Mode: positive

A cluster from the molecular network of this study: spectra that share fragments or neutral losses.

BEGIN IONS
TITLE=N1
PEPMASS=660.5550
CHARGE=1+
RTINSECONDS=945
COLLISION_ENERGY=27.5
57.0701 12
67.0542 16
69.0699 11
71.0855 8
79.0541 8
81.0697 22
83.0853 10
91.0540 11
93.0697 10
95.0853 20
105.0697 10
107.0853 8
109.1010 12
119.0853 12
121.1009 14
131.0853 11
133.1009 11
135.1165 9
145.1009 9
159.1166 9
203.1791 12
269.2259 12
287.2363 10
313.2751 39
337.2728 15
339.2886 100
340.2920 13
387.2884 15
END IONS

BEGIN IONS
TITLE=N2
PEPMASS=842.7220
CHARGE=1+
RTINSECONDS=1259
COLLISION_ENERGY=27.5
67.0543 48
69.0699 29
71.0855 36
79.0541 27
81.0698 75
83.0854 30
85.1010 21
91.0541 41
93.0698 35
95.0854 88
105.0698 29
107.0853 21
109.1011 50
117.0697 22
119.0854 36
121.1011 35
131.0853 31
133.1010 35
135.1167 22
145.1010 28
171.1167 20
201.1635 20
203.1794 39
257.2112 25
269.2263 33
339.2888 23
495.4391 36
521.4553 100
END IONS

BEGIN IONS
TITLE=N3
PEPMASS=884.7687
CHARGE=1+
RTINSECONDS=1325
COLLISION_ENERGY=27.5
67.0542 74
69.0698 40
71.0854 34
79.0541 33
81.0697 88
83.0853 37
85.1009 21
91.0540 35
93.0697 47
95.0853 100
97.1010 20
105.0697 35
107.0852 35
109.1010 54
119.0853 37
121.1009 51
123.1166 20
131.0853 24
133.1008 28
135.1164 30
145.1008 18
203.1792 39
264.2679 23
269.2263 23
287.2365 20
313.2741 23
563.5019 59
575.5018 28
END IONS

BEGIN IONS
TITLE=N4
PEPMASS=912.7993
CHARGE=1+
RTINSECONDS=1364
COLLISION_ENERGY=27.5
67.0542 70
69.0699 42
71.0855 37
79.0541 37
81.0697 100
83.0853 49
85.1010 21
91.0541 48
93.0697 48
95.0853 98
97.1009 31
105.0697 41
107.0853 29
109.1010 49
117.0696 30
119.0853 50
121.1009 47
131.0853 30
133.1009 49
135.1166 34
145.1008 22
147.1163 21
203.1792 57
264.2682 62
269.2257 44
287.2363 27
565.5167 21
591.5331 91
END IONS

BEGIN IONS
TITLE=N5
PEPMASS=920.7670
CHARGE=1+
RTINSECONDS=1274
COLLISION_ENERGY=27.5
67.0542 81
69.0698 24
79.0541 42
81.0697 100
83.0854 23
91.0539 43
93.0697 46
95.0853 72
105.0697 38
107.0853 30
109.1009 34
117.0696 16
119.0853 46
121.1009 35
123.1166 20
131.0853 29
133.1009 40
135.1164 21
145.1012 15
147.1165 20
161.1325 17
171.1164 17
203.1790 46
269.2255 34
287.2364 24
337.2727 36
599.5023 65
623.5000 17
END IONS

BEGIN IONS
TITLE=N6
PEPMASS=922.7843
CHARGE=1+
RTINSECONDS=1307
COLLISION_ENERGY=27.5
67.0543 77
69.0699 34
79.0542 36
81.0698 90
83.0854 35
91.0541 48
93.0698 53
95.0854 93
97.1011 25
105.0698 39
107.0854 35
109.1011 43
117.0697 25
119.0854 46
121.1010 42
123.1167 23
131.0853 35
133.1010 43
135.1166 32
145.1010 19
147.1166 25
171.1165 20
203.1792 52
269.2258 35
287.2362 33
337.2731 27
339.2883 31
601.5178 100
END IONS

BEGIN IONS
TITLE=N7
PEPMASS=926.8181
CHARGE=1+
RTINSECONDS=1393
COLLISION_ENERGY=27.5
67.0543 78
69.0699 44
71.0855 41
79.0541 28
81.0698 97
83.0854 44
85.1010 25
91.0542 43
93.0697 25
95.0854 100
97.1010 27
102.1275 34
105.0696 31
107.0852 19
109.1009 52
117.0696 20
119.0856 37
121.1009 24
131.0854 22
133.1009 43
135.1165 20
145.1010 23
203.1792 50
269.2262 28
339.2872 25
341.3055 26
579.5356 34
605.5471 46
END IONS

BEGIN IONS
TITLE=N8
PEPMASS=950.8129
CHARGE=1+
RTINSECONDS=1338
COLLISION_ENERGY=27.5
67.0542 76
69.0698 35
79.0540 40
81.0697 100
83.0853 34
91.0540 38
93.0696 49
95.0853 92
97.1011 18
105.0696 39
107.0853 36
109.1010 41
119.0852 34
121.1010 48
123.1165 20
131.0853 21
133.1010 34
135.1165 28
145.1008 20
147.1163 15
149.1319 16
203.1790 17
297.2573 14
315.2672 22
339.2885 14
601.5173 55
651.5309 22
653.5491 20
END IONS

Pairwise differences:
N6 vs N2: delta m/z 80.0623, +C6H8
N4 vs N2: delta m/z 70.0773, +C5H10
N7 vs N2: delta m/z 84.0961, +C6H12
N3 vs N2: delta m/z 42.0467, +C3H6
N2 vs N1: delta m/z 182.1669, +C12H22O
N6 vs N5: delta m/z 2.0173, +H2
N8 vs N6: delta m/z 28.0286, +C2H4

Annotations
N2: Level 3: TG 50:5 | C53H92O6 | [M+NH4]+. Only the total of carbons and double bonds is known.
N6: Best ion formula, uncertain: C59H104NO6+.
N4: The ion is C58H106NO6+. Class: Glycerolipids.
N7: The ion is C59H108NO6+. Class: Glycerolipids.
N3: The ion is C56H102NO6+. Class: Glycerolipids.
N1: The ion is C41H74NO5+. Class: Glycerolipids.
N5: Level 3: TG 56:8 | C59H98O6 | [M+NH4]+.
N8: [M+NH4]+ of TG 58:7, C61H104O6 (rule-based lipid annotation).
